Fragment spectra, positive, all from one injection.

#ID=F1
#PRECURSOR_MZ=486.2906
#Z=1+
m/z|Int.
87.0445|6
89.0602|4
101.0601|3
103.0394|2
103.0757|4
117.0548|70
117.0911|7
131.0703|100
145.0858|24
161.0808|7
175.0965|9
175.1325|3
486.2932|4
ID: C21H44NO11+; most likely C21H40O11 as [M+NH4]+. No structure assigned. Observed at 7.1 min.
Peak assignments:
  87.0445 = C4H7O2+
  117.0548 = C5H9O3+
  117.0911 = C6H13O2+
  131.0703 = C6H11O3+
  145.0858 = C7H13O3+
  161.0808 = C7H13O4+
  175.0965 = C8H15O4+
  486.2932 = precursor
Possible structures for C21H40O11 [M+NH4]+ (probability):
  0.05 CCOC(=O)CCOCCOCCOCCOCCOCCOCCOCCC(=O)OC
  0.05 COC(=O)COCCOCCOCCOCCOCCOCCOCC(=O)OC(C)(C)C
  0.90 other

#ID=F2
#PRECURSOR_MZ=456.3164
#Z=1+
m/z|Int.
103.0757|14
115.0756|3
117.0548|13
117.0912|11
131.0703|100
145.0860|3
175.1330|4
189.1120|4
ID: C21H46NO9+; most likely C21H42O9 as [M+NH4]+. No structure assigned. Observed at 7.1 min.
Peak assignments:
  103.0757 = C5H11O2+
  117.0548 = C5H9O3+
  117.0912 = C6H13O2+
  131.0703 = C6H11O3+
  175.1330 = C9H19O3+

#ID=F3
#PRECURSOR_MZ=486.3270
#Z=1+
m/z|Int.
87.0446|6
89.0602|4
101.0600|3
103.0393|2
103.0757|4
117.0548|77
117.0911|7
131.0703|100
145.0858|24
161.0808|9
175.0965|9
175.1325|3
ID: C22H48NO10+; most likely C22H44O10 as [M+NH4]+. No structure assigned. Observed at 7.1 min.
Peak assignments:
  87.0446 = C4H7O2+
  103.0757 = C5H11O2+
  117.0548 = C5H9O3+
  117.0911 = C6H13O2+
  131.0703 = C6H11O3+
  145.0858 = C7H13O3+
  161.0808 = C7H13O4+
  175.0965 = C8H15O4+
Possible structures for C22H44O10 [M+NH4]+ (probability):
  0.18 COCCOCCOCCOCCOCCOCCOCCOCCC(=O)OC(C)(C)C
  0.09 CCCCOCCOCCOCCOCCOCCOCCOCCOCCC(=O)OC
  0.08 CCOC(=O)CCOCCOCCOCCOCCOCCOCCOCCOC(C)C
  0.65 other

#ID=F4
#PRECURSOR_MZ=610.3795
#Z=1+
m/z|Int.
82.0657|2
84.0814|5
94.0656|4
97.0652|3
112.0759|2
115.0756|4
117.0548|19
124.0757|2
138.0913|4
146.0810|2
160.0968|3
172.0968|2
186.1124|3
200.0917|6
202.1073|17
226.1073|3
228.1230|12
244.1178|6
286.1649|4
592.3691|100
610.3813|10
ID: Ion C29H56NO12+; neutral C29H55NO12, RDBE 3; structure open. Observed at 7.1 min.
Peak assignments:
  84.0814 = C5H10N+
  94.0656 = C6H8N+
  117.0548 = C5H9O3+
  200.0917 = C9H14NO4+
  202.1073 = C9H16NO4+
  228.1230 = C11H18NO4+
  244.1178 = C11H18NO5+
  592.3691 = C29H54NO11+ (H2O lost)
  610.3813 = precursor

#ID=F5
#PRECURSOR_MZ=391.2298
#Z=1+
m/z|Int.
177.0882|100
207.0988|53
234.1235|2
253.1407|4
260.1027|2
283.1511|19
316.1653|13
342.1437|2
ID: Neutral formula C15H30N6O6 ([M+H]+); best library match Hexa(methoxymethyl)melamine, SMILES COCN(COC)c1nc(N(COC)COC)nc(N(COC)COC)n1. Stereochemistry is not determined. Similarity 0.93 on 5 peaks. Observed at 7.2 min.
Peak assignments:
  253.1407 = C9H21N2O6+ (C6H10N4 lost)

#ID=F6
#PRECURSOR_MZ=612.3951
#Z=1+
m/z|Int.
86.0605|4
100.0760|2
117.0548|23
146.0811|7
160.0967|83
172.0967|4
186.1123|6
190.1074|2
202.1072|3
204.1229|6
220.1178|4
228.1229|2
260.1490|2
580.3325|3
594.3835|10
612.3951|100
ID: C29H58NO12+ fits the precursor and fragments; [M+H]+ of C29H57NO12. Structure not assigned. Observed at 7.2 min.
Peak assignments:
  86.0605 = C4H8NO+
  117.0548 = C5H9O3+
  146.0811 = C6H12NO3+
  160.0967 = C7H14NO3+
  172.0967 = C8H14NO3+
  186.1123 = C9H16NO3+
  202.1072 = C9H16NO4+
  204.1229 = C9H18NO4+
  220.1178 = C9H18NO5+
  612.3951 = precursor

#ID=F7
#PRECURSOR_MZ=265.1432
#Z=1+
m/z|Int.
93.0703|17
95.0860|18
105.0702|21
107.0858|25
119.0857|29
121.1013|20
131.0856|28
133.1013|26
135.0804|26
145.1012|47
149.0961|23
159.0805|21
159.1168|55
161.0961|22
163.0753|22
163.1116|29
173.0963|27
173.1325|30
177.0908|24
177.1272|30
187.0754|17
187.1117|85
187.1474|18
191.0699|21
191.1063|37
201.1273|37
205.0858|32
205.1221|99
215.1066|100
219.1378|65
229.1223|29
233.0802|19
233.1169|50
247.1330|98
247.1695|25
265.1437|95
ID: Composition C15H21O4+; not identified further. Observed at 7.3 min.
Peak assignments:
  93.0703 = C7H9+ (C8H12O4 lost)
  95.0860 = C7H11+ (C8H10O4 lost)
  105.0702 = C8H9+ (C7H12O4 lost)
  107.0858 = C8H11+ (C7H10O4 lost)
  119.0857 = C9H11+ (C6H10O4 lost)
  121.1013 = C9H13+ (C6H8O4 lost)
  131.0856 = C10H11+ (C5H10O4 lost)
  133.1013 = C10H13+ (C5H8O4 lost)
  135.0804 = C9H11O+ (C6H10O3 lost)
  145.1012 = C11H13+ (C4H8O4 lost)
  149.0961 = C10H13O+ (C5H8O3 lost)
  159.0805 = C11H11O+ (C4H10O3 lost)
  159.1168 = C12H15+ (C3H6O4 lost)
  161.0961 = C11H13O+ (C4H8O3 lost)
  163.0753 = C10H11O2+ (C5H10O2 lost)
  163.1116 = C11H15O+ (C4H6O3 lost)
  173.0963 = C12H13O+ (C3H8O3 lost)
  173.1325 = C13H17+ (C2H4O4 lost)
  177.0908 = C11H13O2+ (C4H8O2 lost)
  177.1272 = C12H17O+ (C3H4O3 lost)
  187.0754 = C12H11O2+ (C3H10O2 lost)
  187.1117 = C13H15O+ (C2H6O3 lost)
  191.0699 = C11H11O3+ (C4H10O lost)
  191.1063 = C12H15O2+ (C3H6O2 lost)
  201.1273 = C14H17O+ (CH2O2 + H2O lost)
  205.0858 = C12H13O3+ (C3H8O lost)
  205.1221 = C13H17O2+ (C2H4O2 lost)
  215.1066 = C14H15O2+ (CH6O2 lost)
  219.1378 = C14H19O2+ (CH2O2 lost)
  229.1223 = C15H17O2+ (2 H2O lost)
  233.1169 = C14H17O3+ (CH4O lost)
  247.1330 = C15H19O3+ (H2O lost)
  265.1437 = precursor

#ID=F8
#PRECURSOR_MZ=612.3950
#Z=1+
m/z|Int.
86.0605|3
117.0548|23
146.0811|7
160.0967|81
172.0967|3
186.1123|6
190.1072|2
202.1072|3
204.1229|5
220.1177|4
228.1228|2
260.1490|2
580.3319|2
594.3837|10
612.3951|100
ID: Formula only (level 4): C29H57NO12, [M+H]+. Observed at 7.3 min.
Peak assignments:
  117.0548 = C5H9O3+
  146.0811 = C6H12NO3+
  160.0967 = C7H14NO3+
  172.0967 = C8H14NO3+
  186.1123 = C9H16NO3+
  204.1229 = C9H18NO4+
  220.1177 = C9H18NO5+
  612.3951 = precursor

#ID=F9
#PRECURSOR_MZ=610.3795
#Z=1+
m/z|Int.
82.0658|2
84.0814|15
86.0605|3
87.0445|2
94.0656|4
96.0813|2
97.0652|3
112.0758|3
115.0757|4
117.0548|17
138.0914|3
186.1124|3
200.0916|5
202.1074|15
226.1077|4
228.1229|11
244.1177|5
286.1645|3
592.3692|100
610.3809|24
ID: Formula C29H55NO12 ([M+H]+), rings plus double bonds: 3. No structure assigned. Observed at 7.3 min.
Peak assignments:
  84.0814 = C5H10N+
  94.0656 = C6H8N+
  117.0548 = C5H9O3+
  200.0916 = C9H14NO4+
  202.1074 = C9H16NO4+
  228.1229 = C11H18NO4+
  244.1177 = C11H18NO5+
  592.3692 = C29H54NO11+ (H2O lost)
  610.3809 = precursor

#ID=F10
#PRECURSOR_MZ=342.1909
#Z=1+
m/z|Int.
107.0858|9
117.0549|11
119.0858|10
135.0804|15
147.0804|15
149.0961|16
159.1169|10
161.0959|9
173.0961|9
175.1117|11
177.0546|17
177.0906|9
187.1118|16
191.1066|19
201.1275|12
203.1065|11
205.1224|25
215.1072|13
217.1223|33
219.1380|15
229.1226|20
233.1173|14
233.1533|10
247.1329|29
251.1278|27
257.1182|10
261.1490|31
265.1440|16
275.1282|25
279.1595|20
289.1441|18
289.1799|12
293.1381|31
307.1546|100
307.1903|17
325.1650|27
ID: C17H28NO6+; most likely C17H24O6 as [M+NH4]+. No structure assigned. Observed at 7.4 min.
Peak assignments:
  107.0858 = C8H11+
  117.0549 = C5H9O3+
  119.0858 = C9H11+
  135.0804 = C9H11O+
  147.0804 = C10H11O+ (C7H17NO5 lost)
  149.0961 = C10H13O+ (C7H15NO5 lost)
  159.1169 = C12H15+ (C5H13NO6 lost)
  161.0959 = C11H13O+ (C6H15NO5 lost)
  173.0961 = C12H13O+ (C5H15NO5 lost)
  175.1117 = C12H15O+ (C5H13NO5 lost)
  177.0546 = C10H9O3+ (C7H19NO3 lost)
  177.0906 = C11H13O2+ (C6H15NO4 lost)
  187.1118 = C13H15O+ (C4H13NO5 lost)
  191.1066 = C12H15O2+ (C5H13NO4 lost)
  201.1275 = C14H17O+ (C3H11NO5 lost)
  205.1224 = C13H17O2+ (C4H11NO4 lost)
  215.1072 = C14H15O2+ (C3H13NO4 lost)
  217.1223 = C14H17O2+ (C3H11NO4 lost)
  219.1380 = C14H19O2+ (C3H9NO4 lost)
  229.1226 = C15H17O2+ (C2H11NO4 lost)
  233.1173 = C14H17O3+ (C3H11NO3 lost)
  233.1533 = C15H21O2+ (C2H7NO4 lost)
  247.1329 = C15H19O3+ (C2H9NO3 lost)
  251.1278 = C14H19O4+ (C3H9NO2 lost)
  257.1182 = C16H17O3+ (CH11NO3 lost)
  261.1490 = C16H21O3+ (CH7NO3 lost)
  265.1440 = C15H21O4+ (C2H7NO2 lost)
  275.1282 = C16H19O4+ (CH9NO2 lost)
  279.1595 = C16H23O4+ (CH5NO2 lost)
  289.1441 = C17H21O4+ (2 H2O + NH3 lost)
  293.1381 = C16H21O5+ (CH7NO lost)
  307.1546 = C17H23O5+ (H2O + NH3 lost)
  325.1650 = C17H25O6+ (NH3 lost)

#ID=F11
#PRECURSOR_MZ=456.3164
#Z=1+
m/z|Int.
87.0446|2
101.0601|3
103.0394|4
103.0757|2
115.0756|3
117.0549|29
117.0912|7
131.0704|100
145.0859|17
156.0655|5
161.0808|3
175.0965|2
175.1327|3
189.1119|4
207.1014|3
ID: C21H46NO9+; most likely C21H42O9 as [M+NH4]+. No structure assigned. Observed at 7.4 min.
Peak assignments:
  117.0549 = C5H9O3+
  117.0912 = C6H13O2+
  131.0704 = C6H11O3+
  145.0859 = C7H13O3+
  156.0655 = C7H10NO3+

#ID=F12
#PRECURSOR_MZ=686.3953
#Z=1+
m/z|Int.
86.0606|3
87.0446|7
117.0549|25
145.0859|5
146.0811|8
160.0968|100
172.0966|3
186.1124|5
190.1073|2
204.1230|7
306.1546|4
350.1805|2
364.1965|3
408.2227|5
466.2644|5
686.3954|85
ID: The ion is best explained as C31H60NO15+. Observed at 7.4 min.
Peak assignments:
  87.0446 = C4H7O2+
  117.0549 = C5H9O3+
  145.0859 = C7H13O3+
  146.0811 = C6H12NO3+
  160.0968 = C7H14NO3+
  186.1124 = C9H16NO3+
  204.1230 = C9H18NO4+
  306.1546 = C13H24NO7+
  408.2227 = C18H34NO9+
  466.2644 = C21H40NO10+
  686.3954 = precursor

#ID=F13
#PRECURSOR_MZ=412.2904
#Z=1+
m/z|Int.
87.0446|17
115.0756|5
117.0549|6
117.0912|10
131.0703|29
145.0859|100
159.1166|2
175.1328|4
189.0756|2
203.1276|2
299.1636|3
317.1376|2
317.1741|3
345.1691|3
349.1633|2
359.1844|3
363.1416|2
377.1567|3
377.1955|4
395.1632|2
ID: C19H42NO8+; most likely C19H38O8 as [M+NH4]+. No structure assigned. Observed at 7.4 min.
Peak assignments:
  87.0446 = C4H7O2+
  115.0756 = C6H11O2+
  117.0549 = C5H9O3+
  117.0912 = C6H13O2+
  131.0703 = C6H11O3+
  145.0859 = C7H13O3+
  175.1328 = C9H19O3+

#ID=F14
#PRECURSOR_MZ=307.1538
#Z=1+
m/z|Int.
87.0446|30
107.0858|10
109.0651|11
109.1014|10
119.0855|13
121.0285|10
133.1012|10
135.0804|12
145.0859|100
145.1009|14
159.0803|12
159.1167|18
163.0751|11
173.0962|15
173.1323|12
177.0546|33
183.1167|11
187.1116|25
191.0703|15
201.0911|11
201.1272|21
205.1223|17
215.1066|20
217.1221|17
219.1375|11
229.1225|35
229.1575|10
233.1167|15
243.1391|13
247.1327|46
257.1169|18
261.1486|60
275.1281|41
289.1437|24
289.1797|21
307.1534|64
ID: Composition C17H23O5+; not identified further. Observed at 7.4 min.
Peak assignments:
  87.0446 = C4H7O2+
  107.0858 = C8H11+
  109.0651 = C7H9O+ (C10H14O4 lost)
  109.1014 = C8H13+ (C9H10O5 lost)
  119.0855 = C9H11+ (C8H12O5 lost)
  121.0285 = C7H5O2+ (C10H18O3 lost)
  133.1012 = C10H13+ (C7H10O5 lost)
  135.0804 = C9H11O+ (C8H12O4 lost)
  145.0859 = C7H13O3+ (C10H10O2 lost)
  145.1009 = C11H13+ (C6H10O5 lost)
  159.0803 = C11H11O+ (C6H12O4 lost)
  159.1167 = C12H15+ (C5H8O5 lost)
  163.0751 = C10H11O2+ (C7H12O3 lost)
  173.0962 = C12H13O+ (C5H10O4 lost)
  173.1323 = C13H17+ (C4H6O5 lost)
  177.0546 = C10H9O3+ (C7H14O2 lost)
  183.1167 = C14H15+ (C3H8O5 lost)
  187.1116 = C13H15O+ (C4H8O4 lost)
  191.0703 = C11H11O3+ (C6H12O2 lost)
  201.0911 = C13H13O2+ (C4H10O3 lost)
  201.1272 = C14H17O+ (C3H6O4 lost)
  205.1223 = C13H17O2+ (C4H6O3 lost)
  215.1066 = C14H15O2+ (C3H8O3 lost)
  217.1221 = C14H17O2+ (C3H6O3 lost)
  219.1375 = C14H19O2+ (C3H4O3 lost)
  229.1225 = C15H17O2+ (C2H6O3 lost)
  233.1167 = C14H17O3+ (C3H6O2 lost)
  243.1391 = C16H19O2+ (CH2O2 + H2O lost)
  247.1327 = C15H19O3+ (C2H4O2 lost)
  257.1169 = C16H17O3+ (CH6O2 lost)
  261.1486 = C16H21O3+ (CH2O2 lost)
  275.1281 = C16H19O4+ (CH4O lost)
  289.1437 = C17H21O4+ (H2O lost)
  307.1534 = precursor

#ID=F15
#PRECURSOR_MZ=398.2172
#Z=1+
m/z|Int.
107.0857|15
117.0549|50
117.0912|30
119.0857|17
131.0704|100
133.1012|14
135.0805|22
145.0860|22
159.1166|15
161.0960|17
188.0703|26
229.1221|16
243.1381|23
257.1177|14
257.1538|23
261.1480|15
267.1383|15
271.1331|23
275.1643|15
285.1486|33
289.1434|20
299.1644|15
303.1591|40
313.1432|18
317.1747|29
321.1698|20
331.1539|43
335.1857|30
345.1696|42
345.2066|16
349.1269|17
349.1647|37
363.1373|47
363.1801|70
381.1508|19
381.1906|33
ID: Composition C20H32NO7+; not identified further. Observed at 7.4 min.
Peak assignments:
  107.0857 = C8H11+
  117.0549 = C5H9O3+
  117.0912 = C6H13O2+
  119.0857 = C9H11+
  131.0704 = C6H11O3+
  133.1012 = C10H13+
  135.0805 = C9H11O+
  145.0860 = C7H13O3+
  159.1166 = C12H15+
  161.0960 = C11H13O+
  188.0703 = C11H10NO2+
  257.1538 = C17H21O2+ (C3H11NO5 lost)
  267.1383 = C18H19O2+ (C2H13NO5 lost)
  271.1331 = C17H19O3+ (C3H13NO4 lost)
  275.1643 = C17H23O3+ (C3H9NO4 lost)
  285.1486 = C18H21O3+ (C2H11NO4 lost)
  289.1434 = C17H21O4+ (C3H11NO3 lost)
  299.1644 = C19H23O3+ (CH9NO4 lost)
  303.1591 = C18H23O4+ (C2H9NO3 lost)
  313.1432 = C19H21O4+ (CH11NO3 lost)
  317.1747 = C19H25O4+ (CH7NO3 lost)
  321.1698 = C18H25O5+ (C2H7NO2 lost)
  331.1539 = C19H23O5+ (CH9NO2 lost)
  335.1857 = C19H27O5+ (CH5NO2 lost)
  345.1696 = C20H25O5+ (2 H2O + NH3 lost)
  349.1647 = C19H25O6+ (CH7NO lost)
  363.1801 = C20H27O6+ (H2O + NH3 lost)
  381.1906 = C20H29O7+ (NH3 lost)

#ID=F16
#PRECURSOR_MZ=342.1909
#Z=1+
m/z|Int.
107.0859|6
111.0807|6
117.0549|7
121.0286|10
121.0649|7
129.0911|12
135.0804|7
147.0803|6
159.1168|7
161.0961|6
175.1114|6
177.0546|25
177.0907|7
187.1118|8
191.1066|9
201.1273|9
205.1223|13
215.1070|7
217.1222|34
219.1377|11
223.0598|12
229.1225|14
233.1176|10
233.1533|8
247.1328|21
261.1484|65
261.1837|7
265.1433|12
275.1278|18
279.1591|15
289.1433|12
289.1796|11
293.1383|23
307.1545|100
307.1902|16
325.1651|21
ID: C17H28NO6+; most likely C17H24O6 as [M+NH4]+. No structure assigned. Observed at 7.5 min.
Peak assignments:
  107.0859 = C8H11+
  111.0807 = C7H11O+
  117.0549 = C5H9O3+
  121.0286 = C7H5O2+
  121.0649 = C8H9O+
  129.0911 = C7H13O2+
  135.0804 = C9H11O+
  147.0803 = C10H11O+ (C7H17NO5 lost)
  159.1168 = C12H15+ (C5H13NO6 lost)
  161.0961 = C11H13O+ (C6H15NO5 lost)
  175.1114 = C12H15O+ (C5H13NO5 lost)
  177.0546 = C10H9O3+ (C7H19NO3 lost)
  177.0907 = C11H13O2+ (C6H15NO4 lost)
  187.1118 = C13H15O+ (C4H13NO5 lost)
  191.1066 = C12H15O2+ (C5H13NO4 lost)
  201.1273 = C14H17O+ (C3H11NO5 lost)
  205.1223 = C13H17O2+ (C4H11NO4 lost)
  215.1070 = C14H15O2+ (C3H13NO4 lost)
  217.1222 = C14H17O2+ (C3H11NO4 lost)
  219.1377 = C14H19O2+ (C3H9NO4 lost)
  229.1225 = C15H17O2+ (C2H11NO4 lost)
  233.1176 = C14H17O3+ (C3H11NO3 lost)
  233.1533 = C15H21O2+ (C2H7NO4 lost)
  247.1328 = C15H19O3+ (C2H9NO3 lost)
  261.1484 = C16H21O3+ (CH7NO3 lost)
  265.1433 = C15H21O4+ (C2H7NO2 lost)
  275.1278 = C16H19O4+ (CH9NO2 lost)
  279.1591 = C16H23O4+ (CH5NO2 lost)
  289.1433 = C17H21O4+ (2 H2O + NH3 lost)
  293.1383 = C16H21O5+ (CH7NO lost)
  307.1545 = C17H23O5+ (H2O + NH3 lost)
  325.1651 = C17H25O6+ (NH3 lost)

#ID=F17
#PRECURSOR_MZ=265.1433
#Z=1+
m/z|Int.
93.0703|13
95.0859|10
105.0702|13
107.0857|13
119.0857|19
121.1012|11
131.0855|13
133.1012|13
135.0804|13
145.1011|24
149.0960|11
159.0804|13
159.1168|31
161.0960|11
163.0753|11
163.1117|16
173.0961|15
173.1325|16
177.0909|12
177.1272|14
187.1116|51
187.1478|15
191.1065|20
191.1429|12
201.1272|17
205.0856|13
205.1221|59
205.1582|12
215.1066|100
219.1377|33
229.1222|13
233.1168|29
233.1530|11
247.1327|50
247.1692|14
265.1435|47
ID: Composition C15H21O4+; not identified further. Observed at 7.5 min.
Peak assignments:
  93.0703 = C7H9+ (C8H12O4 lost)
  95.0859 = C7H11+ (C8H10O4 lost)
  105.0702 = C8H9+ (C7H12O4 lost)
  107.0857 = C8H11+ (C7H10O4 lost)
  119.0857 = C9H11+ (C6H10O4 lost)
  121.1012 = C9H13+ (C6H8O4 lost)
  131.0855 = C10H11+ (C5H10O4 lost)
  133.1012 = C10H13+ (C5H8O4 lost)
  135.0804 = C9H11O+ (C6H10O3 lost)
  145.1011 = C11H13+ (C4H8O4 lost)
  149.0960 = C10H13O+ (C5H8O3 lost)
  159.0804 = C11H11O+ (C4H10O3 lost)
  159.1168 = C12H15+ (C3H6O4 lost)
  161.0960 = C11H13O+ (C4H8O3 lost)
  163.0753 = C10H11O2+ (C5H10O2 lost)
  163.1117 = C11H15O+ (C4H6O3 lost)
  173.0961 = C12H13O+ (C3H8O3 lost)
  173.1325 = C13H17+ (C2H4O4 lost)
  177.0909 = C11H13O2+ (C4H8O2 lost)
  177.1272 = C12H17O+ (C3H4O3 lost)
  187.1116 = C13H15O+ (C2H6O3 lost)
  187.1478 = C14H19+ (CH2O4 lost)
  191.1065 = C12H15O2+ (C3H6O2 lost)
  191.1429 = C13H19O+ (C2H2O3 lost)
  201.1272 = C14H17O+ (CH2O2 + H2O lost)
  205.0856 = C12H13O3+ (C3H8O lost)
  205.1221 = C13H17O2+ (C2H4O2 lost)
  215.1066 = C14H15O2+ (CH6O2 lost)
  219.1377 = C14H19O2+ (CH2O2 lost)
  229.1222 = C15H17O2+ (2 H2O lost)
  233.1168 = C14H17O3+ (CH4O lost)
  247.1327 = C15H19O3+ (H2O lost)
  265.1435 = precursor

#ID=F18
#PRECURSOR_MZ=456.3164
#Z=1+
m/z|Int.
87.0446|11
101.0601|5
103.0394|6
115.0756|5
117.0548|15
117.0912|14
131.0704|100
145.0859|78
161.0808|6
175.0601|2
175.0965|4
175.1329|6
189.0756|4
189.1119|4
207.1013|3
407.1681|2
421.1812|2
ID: C21H46NO9+; most likely C21H42O9 as [M+NH4]+. No structure assigned. Observed at 7.5 min.
Peak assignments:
  87.0446 = C4H7O2+
  101.0601 = C5H9O2+
  103.0394 = C4H7O3+
  115.0756 = C6H11O2+
  117.0548 = C5H9O3+
  117.0912 = C6H13O2+
  131.0704 = C6H11O3+
  145.0859 = C7H13O3+
  161.0808 = C7H13O4+
  175.0965 = C8H15O4+
  175.1329 = C9H19O3+

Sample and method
Source given for the study: environmental samples
Acquired on: Q Exactive
Preparation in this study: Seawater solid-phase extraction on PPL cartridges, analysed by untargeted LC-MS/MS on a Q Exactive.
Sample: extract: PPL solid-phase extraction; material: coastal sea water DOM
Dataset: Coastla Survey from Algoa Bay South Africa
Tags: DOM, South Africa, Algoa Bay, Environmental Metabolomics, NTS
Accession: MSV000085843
